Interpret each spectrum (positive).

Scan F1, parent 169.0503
84.093;6, 85.001;5, 93.035;13 <C6H5O+ (C2H4O3 lost)>, 93.075;5, 109.064;9, 111.009;11 <C5H3O3+ (C3H6O lost)>, 123.079;9, 125.060;25 <C7H9O2+ (CO2 lost)>, 126.030;8, 141.054;43 <C7H9O3+ (CO lost)>
151.038;8, 151.074;8, 154.026;7, 169.049;100 <C8H9O4+ precursor>
Result: Ion formula C8H9O4+; adduct and structure open. (p = 0.96). Retention time: 115 s.

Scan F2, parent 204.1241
85.104;12, 91.937;12, 95.086;17 <C7H11+>, 123.081;32 <C8H11O+ (CH7NO3 lost)>, 142.124;12, 151.078;62 <C9H11O2+ (2 H2O + NH3 lost)>, 169.087;63 <C9H13O3+ (H2O + NH3 lost)>, 170.092;28, 171.044;12, 171.108;15
187.098;100 <C9H15O4+ (NH3 lost)>, 188.103;17, 204.121;14, 204.126;17 <C9H18NO4+ precursor>
Result: Ion formula C9H18NO4+; adduct and structure open. (p = 0.97). Retention time: 124 s.

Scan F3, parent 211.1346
95.051;23 <C6H7O+>, 99.044;31 <C5H7O2+>, 105.034;41 <C7H5O+>, 133.099;18, 149.060;100 <C9H9O2+ (C3H10O lost)>, 149.085;18, 150.062;26, 151.111;39 <C10H15O+ (C2H4O2 lost)>, 153.093;40 <C9H13O2+ (C3H6O lost)>, 169.123;30 <C10H17O2+ (C2H2O lost)>
193.127;14, 195.102;25 <C11H15O3+ (CH4 lost)>, 195.120;14, 211.136;36 <C12H19O3+ precursor>
Result: Ion formula C12H19O3+; adduct and structure open. (p = 0.96). Retention time: 127 s.

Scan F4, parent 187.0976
95.085;10 <C7H11+ (C2H4O4 lost)>, 105.036;9 <C7H5O+ (C2H10O3 lost)>, 105.068;11, 123.081;79 <C8H11O+ (CH2O2 + H2O lost)>, 125.060;7 <C7H9O2+ (C2H6O2 lost)>, 127.076;7 <C7H11O2+ (C2H4O2 lost)>, 141.091;29 <C8H13O2+ (CH2O2 lost)>, 151.076;51 <C9H11O2+ (2 H2O lost)>, 152.078;11, 154.059;9
169.087;65 <C9H13O3+ (H2O lost)>, 170.091;13, 171.102;9, 187.096;100 <C9H15O4+ precursor>
Result: Ion formula C9H15O4+; adduct and structure open. (p = 1.00). Retention time: 130 s.

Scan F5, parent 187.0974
81.068;5, 95.087;9 <C7H11+ (C2H4O4 lost)>, 96.089;4, 105.074;8, 123.080;55 <C8H11O+ (CH2O2 + H2O lost)>, 123.103;8, 141.092;40 <C8H13O2+ (CH2O2 lost)>, 144.965;4, 151.077;24 <C9H11O2+ (2 H2O lost)>, 152.081;7
153.089;5, 169.088;41 <C9H13O3+ (H2O lost)>, 171.100;11, 187.097;100 <C9H15O4+ precursor>
Result: Likely formula C9H14O4 ([M+H]+, ion C9H15O4+). (p = 0.92). Retention time: 133 s.

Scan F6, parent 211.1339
93.072;18 <C7H9+>, 95.050;41 <C6H7O+>, 99.044;56 <C5H7O2+>, 105.035;79 <C7H5O+>, 109.064;23 <C7H9O+>, 135.079;26, 149.061;100 <C9H9O2+ (C3H10O lost)>, 151.114;17 <C10H15O+ (C2H4O2 lost)>, 153.092;57 <C9H13O2+ (C3H6O lost)>, 154.094;18
163.074;17, 175.111;19, 193.122;39 <C12H17O2+ (H2O lost)>, 211.134;75 <C12H19O3+ precursor>
Result: Ion formula C12H19O3+; adduct and structure open. (p = 1.00). Retention time: 133 s.

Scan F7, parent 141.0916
79.054;31 <C6H7+ (C2H6O2 lost)>, 81.069;20 <C6H9+ (C2H4O2 lost)>, 83.051;18 <C5H7O+ (C3H6O lost)>, 88.045;21, 94.077;15, 95.086;100 <C7H11+ (CH2O2 lost)>, 95.927;15, 99.078;15, 105.075;16, 107.089;18
113.101;25, 123.080;91 <C8H11O+ (H2O lost)>, 139.013;17, 141.092;83 <C8H13O2+ precursor>
Result: Ion formula C8H13O2+; adduct and structure open. (p = 0.98). Retention time: 139 s.

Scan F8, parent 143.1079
81.070;5 <C6H9+ (C2H6O2 lost)>, 83.048;4, 83.086;15 <C6H11+ (C2H4O2 lost)>, 85.063;4, 91.009;3, 96.901;2, 97.060;3, 97.101;53 <C7H13+ (CH2O2 lost)>, 102.030;2, 105.071;4
107.088;8 <C8H11+ (2 H2O lost)>, 125.097;100 <C8H13O+ (H2O lost)>, 126.100;11, 143.107;60 <C8H15O2+ precursor>
Result: Likely formula C8H14O2 ([M+H]+, ion C8H15O2+). Likely class: Lactones. (p = 0.96). Retention time: 159 s.
Candidates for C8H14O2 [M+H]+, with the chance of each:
CCCC1CCCC(=O)O1: 21%
gamma-Octanolactone, CCCCC1CCC(=O)O1: 12%
other: 67%

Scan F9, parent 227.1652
83.050;13 <C5H7O+>, 95.047;12, 99.081;16 <C6H11O+>, 127.075;13 <C7H11O2+>, 127.111;15 <C8H15O+>, 135.043;12, 135.078;15, 141.095;12, 149.059;25, 149.094;12
191.144;16 <C13H19O+ (2 H2O lost)>, 193.124;17 <C12H17O2+ (CH6O lost)>, 209.154;100 <C13H21O2+ (H2O lost)>, 211.095;12
Result: Ion formula C13H23O3+; adduct and structure open. (p = 0.93). Retention time: 164 s.

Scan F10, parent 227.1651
99.080;23 <C6H11O+>, 105.034;25 <C7H5O+>, 121.102;32 <C9H13+>, 123.084;25, 127.075;40 <C7H11O2+>, 131.083;22, 149.061;48, 151.112;51 <C10H15O+ (C3H8O2 lost)>, 183.105;22 <C10H15O3+ (C3H8 lost)>, 191.106;22
192.150;23, 209.155;100 <C13H21O2+ (H2O lost)>, 211.099;51, 227.165;31 <C13H23O3+ precursor>
Result: Ion formula C13H23O3+; adduct and structure open. (p = 0.93). Retention time: 165 s.

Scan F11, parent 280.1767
97.101;6, 107.087;4 <C8H11+>, 108.087;2, 125.097;22 <C8H13O+>, 150.092;3, 171.102;25 <C9H15O3+>, 172.105;4, 189.112;25, 227.129;69 <C12H19O4+ (2 H2O + NH3 lost)>, 228.132;6
245.140;100 <C12H21O5+ (H2O + NH3 lost)>, 246.143;14, 263.149;10, 264.151;3
Result: Tentative: MG 9:1;O2 (C12H22O6, [M+NH4]+). Retention time: 178 s.

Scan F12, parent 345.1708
105.034;42 <C7H5O+>, 105.069;16, 133.064;24, 137.061;100 <C8H9O2+>, 153.054;21 <C8H9O3+>, 153.091;16 <C9H13O2+>, 163.076;73 <C10H11O2+>, 164.077;18, 165.090;27, 181.051;28 <C9H9O4+>
183.102;20 <C10H15O3+>, 274.144;19, 295.136;21 <C19H19O3+ (CH6O2 lost)>, 311.188;23
Result: Ion formula C20H25O5+; adduct and structure open. (p = 0.99). Retention time: 180 s.
Candidates, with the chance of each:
Secoisolariciresinol, COc1cc(CC(CO)C(CO)Cc2ccc(O)c(OC)c2)ccc1O as [M+H-H2O]+: 19%
3,4-Divanillyltetrahydrofuran, COc1cc(CC2COCC2Cc2ccc(O)c(OC)c2)ccc1O as [M+H]+: 9%
other: 72%

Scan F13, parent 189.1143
83.085;2, 97.102;19 <C7H13+ (C2H4O4 lost)>, 107.087;7 <C8H11+ (CH6O4 lost)>, 125.097;45 <C8H13O+ (CH2O2 + H2O lost)>, 126.100;5, 135.081;5 <C9H11O+ (3 H2O lost)>, 143.107;5 <C8H15O2+ (CH2O2 lost)>, 153.092;4 <C9H13O2+ (2 H2O lost)>, 171.103;84 <C9H15O3+ (H2O lost)>, 172.106;10
189.114;100 <C9H17O4+ precursor>
Result: Ion formula C9H17O4+; adduct and structure open. (p = 1.00). Retention time: 184 s.

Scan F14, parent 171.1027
83.085;21 <C6H11+ (C3H4O3 lost)>, 93.073;19, 95.085;7 <C7H11+ (C2H4O3 lost)>, 97.102;83 <C7H13+ (C2H2O3 lost)>, 98.104;7, 101.096;16 <C6H13O+ (C3H2O2 lost)>, 107.086;17 <C8H11+ (CH2O2 + H2O lost)>, 109.102;11 <C8H13+ (CH2O3 lost)>, 125.096;100 <C8H13O+ (CH2O2 lost)>, 135.080;13 <C9H11O+ (2 H2O lost)>
137.058;7, 153.092;13 <C9H13O2+ (H2O lost)>, 153.124;11, 171.103;35 <C9H15O3+ precursor>
Result: Ion formula C9H15O3+; adduct and structure open. May be an in-source fragment. (p = 1.00). Retention time: 186 s.

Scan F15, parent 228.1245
105.034;20 <C7H5O+>, 111.045;5 <C6H7O2+>, 123.080;3, 149.061;100 <C9H9O2+ (C2H9NO2 lost)>, 150.064;6, 163.112;2, 191.107;3, 209.155;4, 211.097;33 <C11H15O4+ (NH3 lost)>, 212.101;3
Result: Ion formula C11H18NO4+; adduct and structure open. (p = 1.00). Retention time: 198 s.

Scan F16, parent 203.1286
95.085;5 <C7H11+>, 97.066;4 <C6H9O+>, 97.101;6 <C7H13+>, 111.118;7 <C8H15+ (C2H4O4 lost)>, 119.089;3, 121.102;20 <C9H13+ (CH6O4 lost)>, 122.105;3, 139.113;29 <C9H15O+ (CH2O2 + H2O lost)>, 140.119;5, 149.099;4
167.106;6, 185.118;43 <C10H17O3+ (H2O lost)>, 186.118;4, 203.129;100 <C10H19O4+ precursor>
Result: Likely formula C10H18O4 ([M+H]+, ion C10H19O4+). (p = 0.95). Retention time: 209 s.
Candidates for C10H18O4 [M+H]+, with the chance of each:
Sebacic acid, O=C(O)CCCCCCCCC(=O)O: 49%
other: 51%

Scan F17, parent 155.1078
85.029;8 <C4H5O2+ (C5H10 lost)>, 91.056;4 <C7H7+ (C2H8O2 lost)>, 93.070;13 <C7H9+ (C2H6O2 lost)>, 95.051;3 <C6H7O+ (C3H8O lost)>, 95.086;28 <C7H11+ (C2H4O2 lost)>, 99.082;5 <C6H11O+ (C3H4O lost)>, 101.060;5 <C5H9O2+ (C4H6 lost)>, 109.102;26 <C8H13+ (CH2O2 lost)>, 113.060;8 <C6H9O2+ (C3H6 lost)>, 119.086;13 <C9H11+ (2 H2O lost)>
127.112;9 <C8H15O+ (CO lost)>, 137.097;25 <C9H13O+ (H2O lost)>, 138.099;3, 155.108;100 <C9H15O2+ precursor>
Result: Ion formula C9H15O2+; adduct and structure open. (p = 1.00). Retention time: 220 s.

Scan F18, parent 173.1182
85.026;3, 93.070;3, 95.087;12 <C7H11+ (C2H6O3 lost)>, 99.082;5 <C6H11O+ (C3H6O2 lost)>, 109.102;6 <C8H13+ (CH2O2 + H2O lost)>, 113.060;3, 119.085;5 <C9H11+ (3 H2O lost)>, 137.096;11 <C9H13O+ (2 H2O lost)>, 155.108;100 <C9H15O2+ (H2O lost)>, 156.111;10
173.116;4
Result: Likely formula C9H16O3 ([M+H]+, ion C9H17O3+). (p = 0.97). Retention time: 220 s.
Candidates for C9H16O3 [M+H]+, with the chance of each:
4-oxononanoic acid, CCCCCC(=O)CCC(=O)O: 20%
6-(2-hydroxybutyl)oxan-2-one, CCC(O)CC1CCCC(=O)O1: 6%
other: 74%

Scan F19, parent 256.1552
91.055;3, 99.080;4, 105.034;22 <C7H5O+>, 117.903;2, 144.070;2, 163.077;100 <C10H11O2+ (C3H11NO2 lost)>, 164.079;21, 206.113;2, 239.129;23 <C13H19O4+ (NH3 lost)>, 240.132;4
256.156;3 <C13H22NO4+ precursor>
Result: Likely formula C13H18O4 ([M+NH4]+, ion C13H22NO4+). Likely class: Benzene and substituted derivatives. (p = 0.94). Retention time: 235 s.
Candidates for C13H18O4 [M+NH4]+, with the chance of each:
1-(1-hydroxypropan-2-yloxy)propan-2-yl benzoate, CC(CO)OCC(C)OC(=O)c1ccccc1: 13%
1-(2-hydroxypropoxy)propan-2-yl benzoate, CC(O)COCC(C)OC(=O)c1ccccc1: 10%
2-(2-hydroxypropoxy)propyl benzoate, CC(O)COC(C)COC(=O)c1ccccc1: 8%
2-(1-hydroxypropan-2-yloxy)propyl benzoate, CC(CO)OC(C)COC(=O)c1ccccc1: 5%
other: 64%

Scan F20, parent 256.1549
105.034;20 <C7H5O+>, 106.038;2, 117.092;12 <C6H13O2+>, 163.076;100 <C10H11O2+ (C3H11NO2 lost)>, 164.079;11, 239.128;27 <C13H19O4+ (NH3 lost)>, 240.131;5
Result: Likely formula C13H18O4 ([M+NH4]+, ion C13H22NO4+). Likely class: Benzene and substituted derivatives. (p = 0.97). Retention time: 243 s.
Candidates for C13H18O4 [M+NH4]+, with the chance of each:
1-(2-hydroxypropoxy)propan-2-yl benzoate, CC(O)COCC(C)OC(=O)c1ccccc1: 28%
1-(1-hydroxypropan-2-yloxy)propan-2-yl benzoate, CC(CO)OCC(C)OC(=O)c1ccccc1: 9%
2-(2-hydroxypropoxy)propyl benzoate, CC(O)COC(C)COC(=O)c1ccccc1: 7%
2-(1-hydroxypropan-2-yloxy)propyl benzoate, CC(CO)OC(C)COC(=O)c1ccccc1: 3%
other: 53%

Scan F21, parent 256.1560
105.034;22 <C7H5O+>, 106.037;6, 117.091;22 <C6H13O2+>, 123.045;6 <C7H7O2+>, 139.114;4 <C9H15O+>, 161.097;4, 163.076;100 <C10H11O2+ (C3H11NO2 lost)>, 163.102;10, 164.079;11, 174.092;4
221.111;5, 239.129;52 <C13H19O4+ (NH3 lost)>, 240.134;8, 243.180;4
Result: Likely formula C13H18O4 ([M+NH4]+, ion C13H22NO4+). Likely class: Benzene and substituted derivatives. (p = 0.95). Retention time: 253 s.

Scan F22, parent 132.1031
86.097;57 <C5H12N+ (CH2O2 lost)>, 87.098;10, 113.962;6, 115.079;11, 132.102;100 <C6H14NO2+ precursor>
Result: Likely formula C6H13NO2 ([M+H]+, ion C6H14NO2+). Likely class: Carboxylic acids and derivatives. (p = 0.99). Retention time: 312 s.
Candidates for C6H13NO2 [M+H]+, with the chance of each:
Leucine, CC(C)CC(N)C(=O)O: 44%
Isoleucine, CCC(C)C(N)C(=O)O: 7%
other: 49%

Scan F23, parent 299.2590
83.087;24 <C6H11+>, 97.103;30 <C7H13+>, 109.101;25 <C8H13+>, 111.117;28 <C8H15+>, 125.132;26 <C9H17+>, 155.142;27, 179.178;27, 193.159;31, 199.169;19, 245.227;29 <C18H29+ (3 H2O lost)>
263.237;59 <C18H31O+ (2 H2O lost)>, 281.249;68 <C18H33O2+ (H2O lost)>, 282.255;30, 299.259;100 <C18H35O3+ precursor>
Result: Ion formula C18H35O3+; adduct and structure open. (p = 1.00). Retention time: 329 s.

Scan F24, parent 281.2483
83.086;35 <C6H11+>, 97.102;51 <C7H13+>, 111.119;25 <C8H15+>, 115.075;24 <C6H11O2+>, 121.101;25 <C9H13+>, 133.101;26 <C10H13+>, 147.114;27, 151.112;34 <C10H15O+>, 155.142;27, 175.149;25
245.225;48, 246.232;26, 263.236;59 <C18H31O+ (H2O lost)>, 281.248;100 <C18H33O2+ precursor>
Result: Ion formula C18H33O2+; adduct and structure open. (p = 0.97). Retention time: 329 s.

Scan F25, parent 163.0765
91.055;5 <C7H7+ (C3H4O2 lost)>, 102.010;6, 105.035;49 <C7H5O+ (C3H6O lost)>, 106.039;4, 140.004;4, 141.968;5, 147.087;6, 159.828;1, 163.077;100 <C10H11O2+ precursor>
Result: Ion formula C10H11O2+; adduct and structure open. May be an in-source fragment. (p = 0.91). Retention time: 359 s.

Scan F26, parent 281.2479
95.088;39 <C7H11+>, 97.101;60 <C7H13+>, 109.101;40 <C8H13+>, 111.117;61 <C8H15+>, 135.116;28 <C10H15+>, 137.132;37 <C10H17+>, 149.135;34 <C11H17+>, 161.132;50, 163.150;43 <C12H19+>, 179.180;29 <C13H23+>
193.160;32 <C13H21O+ (C5H12O lost)>, 197.155;27 <C12H21O2+ (C6H12 lost)>, 245.225;48, 263.239;100 <C18H31O+ (H2O lost)>
Result: Ion formula C18H33O2+; adduct and structure open. (p = 1.00). Retention time: 368 s.

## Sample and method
Organism or sample type: Homo sapiens
Acquired on: maXis
Preparation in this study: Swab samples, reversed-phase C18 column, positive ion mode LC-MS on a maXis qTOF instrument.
Material: swab, mouth
Method: C18 column, positive mode, maXis
Dataset: Surferbiome Morocco
Tags: surferbiome, americangut
